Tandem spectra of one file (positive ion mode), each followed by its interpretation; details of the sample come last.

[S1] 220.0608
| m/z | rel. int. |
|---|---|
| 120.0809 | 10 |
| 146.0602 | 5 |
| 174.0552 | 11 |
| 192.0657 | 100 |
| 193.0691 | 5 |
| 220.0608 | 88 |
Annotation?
Fragment formulas: 192.0657 C10H10NO3+, 174.0552 C10H8NO2+, 146.0602 C9H8NO+, 120.0809 C8H10N+. Ion C11H10NO4+, likely [M+H]+ of C11H9NO4; structure open. Likely class: Quinolines and derivatives. Estimated probability 0.98. Retention time: 2.0 min.
Ranked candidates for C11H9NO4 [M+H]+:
- 4-hydroxy-8-methoxyquinoline-2-carboxylic acid, COc1cccc2c(O)cc(C(=O)O)nc12, p=0.21
- 3-hydroxy-1-methyl-4-oxoquinoline-2-carboxylic acid, Cn1c(C(=O)O)c(O)c(=O)c2ccccc21, p=0.03
- not listed, p=0.76

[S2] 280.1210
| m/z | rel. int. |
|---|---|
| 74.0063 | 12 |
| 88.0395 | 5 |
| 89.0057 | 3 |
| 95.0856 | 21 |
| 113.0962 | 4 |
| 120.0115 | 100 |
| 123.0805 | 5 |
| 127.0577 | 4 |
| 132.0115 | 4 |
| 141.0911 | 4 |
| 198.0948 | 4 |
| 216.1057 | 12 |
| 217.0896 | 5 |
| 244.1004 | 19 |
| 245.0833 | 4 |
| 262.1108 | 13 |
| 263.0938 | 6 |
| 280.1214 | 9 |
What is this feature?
Main product ions: 244.1004 C11H18NO3S+, 120.0115 C3H6NO2S+, 95.0856 C7H11+. Ion C11H22NO5S+, likely [M+H]+ of C11H21NO5S; structure open. Likely class: Carboxylic acids and derivatives. Estimated probability 0.99. Retention time: 2.0 min.
Ranked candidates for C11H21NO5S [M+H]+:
- CCCCCC(O)C(SCC(N)C(=O)O)C(=O)O (in silico), p=0.15
- not listed, p=0.85

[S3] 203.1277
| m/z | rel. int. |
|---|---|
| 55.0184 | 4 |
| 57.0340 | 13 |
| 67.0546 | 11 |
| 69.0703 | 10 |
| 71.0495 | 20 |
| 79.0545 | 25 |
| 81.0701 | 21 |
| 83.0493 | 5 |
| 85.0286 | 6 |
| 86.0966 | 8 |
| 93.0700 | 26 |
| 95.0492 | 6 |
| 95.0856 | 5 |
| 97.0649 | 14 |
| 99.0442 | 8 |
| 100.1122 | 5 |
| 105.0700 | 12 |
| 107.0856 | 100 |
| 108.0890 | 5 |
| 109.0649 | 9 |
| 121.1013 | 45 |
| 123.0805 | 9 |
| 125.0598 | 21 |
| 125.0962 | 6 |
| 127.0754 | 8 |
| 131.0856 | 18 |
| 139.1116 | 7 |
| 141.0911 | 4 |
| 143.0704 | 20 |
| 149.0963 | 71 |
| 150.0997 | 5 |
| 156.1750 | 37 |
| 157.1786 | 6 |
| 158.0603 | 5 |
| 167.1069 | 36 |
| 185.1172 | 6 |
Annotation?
Fragments: 149.0963 C10H13O+, 121.1013 C9H13+, 107.0856 C8H11+. Ion C10H19O4+, likely [M+H]+ of C10H18O4; structure open. Estimated probability 0.96. Retention time: 2.0 min.

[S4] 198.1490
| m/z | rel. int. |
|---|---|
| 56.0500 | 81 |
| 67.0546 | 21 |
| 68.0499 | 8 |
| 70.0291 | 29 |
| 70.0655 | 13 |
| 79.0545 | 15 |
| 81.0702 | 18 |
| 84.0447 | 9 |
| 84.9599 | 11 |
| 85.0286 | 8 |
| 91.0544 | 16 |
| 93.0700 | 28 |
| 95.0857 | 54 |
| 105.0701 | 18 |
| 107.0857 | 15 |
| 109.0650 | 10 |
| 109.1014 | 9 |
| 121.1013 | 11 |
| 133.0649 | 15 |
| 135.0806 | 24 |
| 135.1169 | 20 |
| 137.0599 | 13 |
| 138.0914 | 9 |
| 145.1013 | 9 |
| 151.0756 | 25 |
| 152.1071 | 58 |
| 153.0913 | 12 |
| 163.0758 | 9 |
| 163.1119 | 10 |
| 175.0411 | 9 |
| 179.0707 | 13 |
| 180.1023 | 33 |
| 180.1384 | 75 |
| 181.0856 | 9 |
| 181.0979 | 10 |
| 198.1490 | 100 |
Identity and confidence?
Fragment formulas: 180.1384 C11H18NO+, 152.1071 C9H14NO+, 95.0857 C7H11+, 93.0700 C7H9+, 70.0291 C3H4NO+, 56.0500 C3H6N+. Ion formula C11H20NO2+; adduct and structure open. Estimated probability 0.98. Retention time: 2.0 min.

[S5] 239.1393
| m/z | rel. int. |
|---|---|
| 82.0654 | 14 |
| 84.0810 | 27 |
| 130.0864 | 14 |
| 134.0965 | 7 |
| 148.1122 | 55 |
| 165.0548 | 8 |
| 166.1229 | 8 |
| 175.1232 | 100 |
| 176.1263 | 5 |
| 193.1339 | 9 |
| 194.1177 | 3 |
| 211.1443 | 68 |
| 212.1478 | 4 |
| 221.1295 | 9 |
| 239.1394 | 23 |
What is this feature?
Main product ions: 211.1443 C11H19N2O2+, 175.1232 C11H15N2+, 148.1122 C10H14N+, 84.0810 C5H10N+. Tentative composition C12H19N2O3+. Likely class: Carboxylic acids and derivatives. Estimated probability 0.82. Retention time: 2.0 min.
Ranked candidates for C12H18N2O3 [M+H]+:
- 2-amino-6-(2-formyl-5-methylpyrrol-1-yl)hexanoic acid, Cc1ccc(C=O)n1CCCCC(N)C(=O)O (in silico), p=0.19
- not listed, p=0.81

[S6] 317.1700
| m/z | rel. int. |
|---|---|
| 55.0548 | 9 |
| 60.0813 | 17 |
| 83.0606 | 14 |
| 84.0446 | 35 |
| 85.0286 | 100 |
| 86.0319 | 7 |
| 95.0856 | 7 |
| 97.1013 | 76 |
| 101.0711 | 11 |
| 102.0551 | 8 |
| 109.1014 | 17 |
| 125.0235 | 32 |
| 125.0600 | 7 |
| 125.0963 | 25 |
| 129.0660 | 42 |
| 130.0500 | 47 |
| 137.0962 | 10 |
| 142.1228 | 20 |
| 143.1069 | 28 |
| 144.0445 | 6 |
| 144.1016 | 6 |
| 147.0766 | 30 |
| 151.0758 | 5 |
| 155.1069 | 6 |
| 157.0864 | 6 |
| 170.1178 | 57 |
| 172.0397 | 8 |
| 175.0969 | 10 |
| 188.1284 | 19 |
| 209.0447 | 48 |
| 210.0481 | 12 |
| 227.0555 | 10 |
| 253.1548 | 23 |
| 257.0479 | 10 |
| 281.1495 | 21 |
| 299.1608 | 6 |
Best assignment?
Fragments: 170.1178 C9H16NO2+, 130.0500 C5H8NO3+, 97.1013 C7H13+, 85.0286 C4H5O2+. Ion C14H25N2O6+, likely [M+H]+ of C14H24N2O6; structure open. Likely class: Carboxylic acids and derivatives. Estimated probability 0.97. Retention time: 2.0 min.

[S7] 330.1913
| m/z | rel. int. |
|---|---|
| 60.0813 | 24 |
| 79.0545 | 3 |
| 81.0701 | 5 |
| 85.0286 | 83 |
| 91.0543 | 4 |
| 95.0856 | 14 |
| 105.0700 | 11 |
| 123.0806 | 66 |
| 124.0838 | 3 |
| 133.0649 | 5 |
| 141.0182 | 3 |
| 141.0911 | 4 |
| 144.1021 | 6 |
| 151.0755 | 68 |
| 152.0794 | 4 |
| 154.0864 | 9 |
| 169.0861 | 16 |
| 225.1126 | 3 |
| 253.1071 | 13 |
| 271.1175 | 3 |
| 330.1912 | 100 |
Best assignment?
Fragments: 151.0755 C9H11O2+, 123.0806 C8H11O+, 85.0286 C4H5O2+. acylcarnitine; CAR 9:2;O2; C16H27NO6; [M+H]+. Retention time: 2.0 min.

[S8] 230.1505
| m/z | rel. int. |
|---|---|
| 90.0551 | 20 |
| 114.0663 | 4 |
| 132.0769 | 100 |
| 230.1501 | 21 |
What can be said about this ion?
Ion C10H20N3O3+, likely [M+H]+ of C10H19N3O3; structure open. Estimated probability 0.98. Retention time: 2.0 min.

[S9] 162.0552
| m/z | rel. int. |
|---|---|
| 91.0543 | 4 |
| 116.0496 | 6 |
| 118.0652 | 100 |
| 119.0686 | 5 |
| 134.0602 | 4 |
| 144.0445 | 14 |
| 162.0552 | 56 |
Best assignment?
Level 2: Indole-3-carboxylic acid | C9H7NO2 | [M+H]+ | OC(=O)c1c[nH]c2ccccc12. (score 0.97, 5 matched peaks). Retention time: 2.1 min.

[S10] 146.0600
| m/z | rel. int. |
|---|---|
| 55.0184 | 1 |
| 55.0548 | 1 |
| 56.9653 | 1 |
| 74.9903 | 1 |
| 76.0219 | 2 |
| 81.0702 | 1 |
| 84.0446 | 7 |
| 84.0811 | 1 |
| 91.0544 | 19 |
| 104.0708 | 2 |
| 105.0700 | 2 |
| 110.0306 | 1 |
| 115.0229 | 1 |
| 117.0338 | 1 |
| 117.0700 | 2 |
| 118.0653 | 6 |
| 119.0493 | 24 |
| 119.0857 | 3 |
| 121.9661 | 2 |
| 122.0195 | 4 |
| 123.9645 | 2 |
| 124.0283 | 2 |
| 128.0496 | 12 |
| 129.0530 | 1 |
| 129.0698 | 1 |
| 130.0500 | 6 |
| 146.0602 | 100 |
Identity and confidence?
Fragments: 119.0493 C8H7O+, 91.0544 C7H7+. Ion formula C9H8NO+; adduct and structure open. Estimated probability 1.00. Retention time: 2.1 min.

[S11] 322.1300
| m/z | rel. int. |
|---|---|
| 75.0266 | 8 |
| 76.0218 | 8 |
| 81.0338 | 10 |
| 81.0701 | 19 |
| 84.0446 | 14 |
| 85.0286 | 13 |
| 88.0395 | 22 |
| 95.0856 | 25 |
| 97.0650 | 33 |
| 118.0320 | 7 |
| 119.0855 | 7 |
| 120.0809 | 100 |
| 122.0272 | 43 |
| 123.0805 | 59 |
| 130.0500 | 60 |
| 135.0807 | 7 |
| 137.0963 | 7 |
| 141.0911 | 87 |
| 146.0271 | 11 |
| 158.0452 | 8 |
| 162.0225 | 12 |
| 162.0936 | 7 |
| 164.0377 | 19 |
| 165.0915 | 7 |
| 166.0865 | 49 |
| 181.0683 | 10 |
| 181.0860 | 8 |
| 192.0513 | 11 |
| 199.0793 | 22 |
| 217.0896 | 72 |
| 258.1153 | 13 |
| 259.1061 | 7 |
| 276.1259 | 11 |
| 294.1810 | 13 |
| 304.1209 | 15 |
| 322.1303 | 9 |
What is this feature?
Main product ions: 217.0896 C10H17O3S+, 141.0911 C8H13O2+, 130.0500 C5H8NO3+, 120.0809 C8H10N+. Ion C13H24NO6S+, likely [M+H]+ of C13H23NO6S; structure open. Likely class: Carboxylic acids and derivatives. Estimated probability 0.97. Retention time: 2.1 min.

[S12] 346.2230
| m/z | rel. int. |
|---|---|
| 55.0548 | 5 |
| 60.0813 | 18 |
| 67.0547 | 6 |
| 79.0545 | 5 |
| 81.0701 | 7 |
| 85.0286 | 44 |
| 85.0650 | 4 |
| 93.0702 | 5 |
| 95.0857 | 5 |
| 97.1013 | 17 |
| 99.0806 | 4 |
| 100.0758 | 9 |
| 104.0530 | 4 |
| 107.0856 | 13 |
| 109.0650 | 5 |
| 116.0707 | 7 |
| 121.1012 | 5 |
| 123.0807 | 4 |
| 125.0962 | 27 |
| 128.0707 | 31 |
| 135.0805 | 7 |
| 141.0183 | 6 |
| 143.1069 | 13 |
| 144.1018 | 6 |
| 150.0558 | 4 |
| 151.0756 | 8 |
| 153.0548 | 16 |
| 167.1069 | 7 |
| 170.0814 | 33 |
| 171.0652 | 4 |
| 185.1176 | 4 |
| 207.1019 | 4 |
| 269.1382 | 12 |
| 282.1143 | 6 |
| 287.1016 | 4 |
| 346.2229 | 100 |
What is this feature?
Fragment formulas: 170.0814 C8H12NO3+, 128.0707 C6H10NO2+, 85.0286 C4H5O2+. Fragments are those of a acylcarnitine. Mass fits CAR 10:1;O2, C17H31NO6, as [M+H]+. The places of the oxygens and of any double bond are not determined. Retention time: 2.1 min.

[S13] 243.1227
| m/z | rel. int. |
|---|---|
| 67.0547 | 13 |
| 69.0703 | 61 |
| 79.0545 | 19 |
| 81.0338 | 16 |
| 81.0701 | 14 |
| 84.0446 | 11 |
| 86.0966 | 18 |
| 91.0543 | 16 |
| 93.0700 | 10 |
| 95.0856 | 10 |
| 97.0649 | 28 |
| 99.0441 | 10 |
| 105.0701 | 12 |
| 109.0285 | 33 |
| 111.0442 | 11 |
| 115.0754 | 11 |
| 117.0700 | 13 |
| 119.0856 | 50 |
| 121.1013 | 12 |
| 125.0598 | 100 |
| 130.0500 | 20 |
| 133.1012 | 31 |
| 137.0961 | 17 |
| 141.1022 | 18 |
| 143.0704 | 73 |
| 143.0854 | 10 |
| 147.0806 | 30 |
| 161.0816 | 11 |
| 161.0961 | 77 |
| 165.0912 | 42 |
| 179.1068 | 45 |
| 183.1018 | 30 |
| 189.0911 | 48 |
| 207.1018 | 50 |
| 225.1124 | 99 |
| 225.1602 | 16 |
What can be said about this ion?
Fragment formulas: 225.1124 C12H17O4+, 161.0961 C11H13O+, 125.0598 C7H9O2+. Formula C12H18O5 ([M+H]+), rings plus double bonds: 4. No structure assigned. Retention time: 2.1 min.

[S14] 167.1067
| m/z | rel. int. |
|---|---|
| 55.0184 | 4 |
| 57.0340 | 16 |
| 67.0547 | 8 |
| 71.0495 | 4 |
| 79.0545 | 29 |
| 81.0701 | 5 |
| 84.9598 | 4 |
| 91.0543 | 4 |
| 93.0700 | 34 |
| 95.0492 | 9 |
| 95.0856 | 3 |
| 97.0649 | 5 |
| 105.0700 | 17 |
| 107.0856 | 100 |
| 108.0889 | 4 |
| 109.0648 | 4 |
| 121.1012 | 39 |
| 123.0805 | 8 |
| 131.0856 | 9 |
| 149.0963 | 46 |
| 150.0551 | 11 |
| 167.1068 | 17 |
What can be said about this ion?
Main product ions: 149.0963 C10H13O+, 121.1012 C9H13+, 107.0856 C8H11+, 105.0700 C8H9+, 93.0700 C7H9+, 79.0545 C6H7+. Ion formula C10H15O2+; adduct and structure open. Estimated probability 1.00. Retention time: 2.1 min.

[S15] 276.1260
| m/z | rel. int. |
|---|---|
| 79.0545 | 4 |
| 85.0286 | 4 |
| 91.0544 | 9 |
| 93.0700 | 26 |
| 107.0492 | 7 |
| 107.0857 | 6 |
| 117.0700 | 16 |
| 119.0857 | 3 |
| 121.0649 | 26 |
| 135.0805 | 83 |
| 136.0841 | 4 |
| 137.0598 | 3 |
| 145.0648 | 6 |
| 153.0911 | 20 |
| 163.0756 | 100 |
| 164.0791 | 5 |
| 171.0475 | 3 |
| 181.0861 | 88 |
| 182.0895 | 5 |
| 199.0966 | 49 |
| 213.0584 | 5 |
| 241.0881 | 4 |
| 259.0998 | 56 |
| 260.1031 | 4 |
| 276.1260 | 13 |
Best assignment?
Peaks explained: 259.0998 C12H19O4S+, 199.0966 C10H15O4+, 181.0861 C10H13O3+, 163.0756 C10H11O2+, 135.0805 C9H11O+, 93.0700 C7H9+. Ion formula C12H22NO4S+; adduct and structure open. Estimated probability 0.99. Retention time: 2.1 min.

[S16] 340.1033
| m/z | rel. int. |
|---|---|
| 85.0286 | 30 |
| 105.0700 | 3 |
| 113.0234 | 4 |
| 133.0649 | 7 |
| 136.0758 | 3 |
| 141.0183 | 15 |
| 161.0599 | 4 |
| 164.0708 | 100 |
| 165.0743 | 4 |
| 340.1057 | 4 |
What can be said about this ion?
Fragment formulas: 164.0708 C9H10NO2+, 141.0183 C6H5O4+, 133.0649 C9H9O+, 85.0286 C4H5O2+. Ion C15H18NO8+, likely [M+H]+ of C15H17NO8; structure open. Likely class: Organooxygen compounds. Estimated probability 0.96. Retention time: 2.1 min.
Ranked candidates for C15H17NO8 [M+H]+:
- O=C1CCc2cc(OC3OC(C(=O)O)C(O)C(O)C3O)ccc2N1, p=0.27
- C=CC(=O)Nc1ccc(OC2OC(C(=O)O)C(O)C(O)C2O)cc1, p=0.04
- 5-Hydroxy-6-methoxyindole glucuronide, COc1cc2[nH]ccc2cc1OC1OC(C(=O)O)C(O)C(O)C1O, p=0.04
- not listed, p=0.65

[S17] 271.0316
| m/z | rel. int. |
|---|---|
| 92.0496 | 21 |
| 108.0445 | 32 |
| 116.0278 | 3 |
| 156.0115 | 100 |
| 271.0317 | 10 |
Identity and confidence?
Fragment formulas: 156.0115 C6H6NO2S+, 116.0278 C3H6N3S+, 108.0445 C6H6NO+, 92.0496 C6H6N+. [M+H]+, C9H10N4O2S2, Cc1nnc(NS(=O)(=O)c2ccc(N)cc2)s1, sulfamethizole [level 2]. Retention time: 2.1 min.

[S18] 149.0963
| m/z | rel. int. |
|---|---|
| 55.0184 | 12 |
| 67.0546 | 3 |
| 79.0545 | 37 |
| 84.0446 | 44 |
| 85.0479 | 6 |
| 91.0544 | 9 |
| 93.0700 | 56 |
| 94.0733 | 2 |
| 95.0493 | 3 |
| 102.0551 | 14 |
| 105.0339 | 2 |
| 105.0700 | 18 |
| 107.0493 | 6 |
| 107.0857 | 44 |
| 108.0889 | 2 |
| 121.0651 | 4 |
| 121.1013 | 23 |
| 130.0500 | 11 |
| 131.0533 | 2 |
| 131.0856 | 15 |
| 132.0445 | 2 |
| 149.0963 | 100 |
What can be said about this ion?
Peaks explained: 107.0857 C8H11+, 93.0700 C7H9+, 79.0545 C6H7+. Ion formula C10H13O+; adduct and structure open. Estimated probability 1.00. Retention time: 2.1 min.

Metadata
Sample origin: Homo sapiens
Instrument: Q Exactive
This injection: method: C18 positive ESI, Q Exactive; extract: methanol; material: urine; clinical group: healthy
Dataset: Amerindians UrbanizationGradient
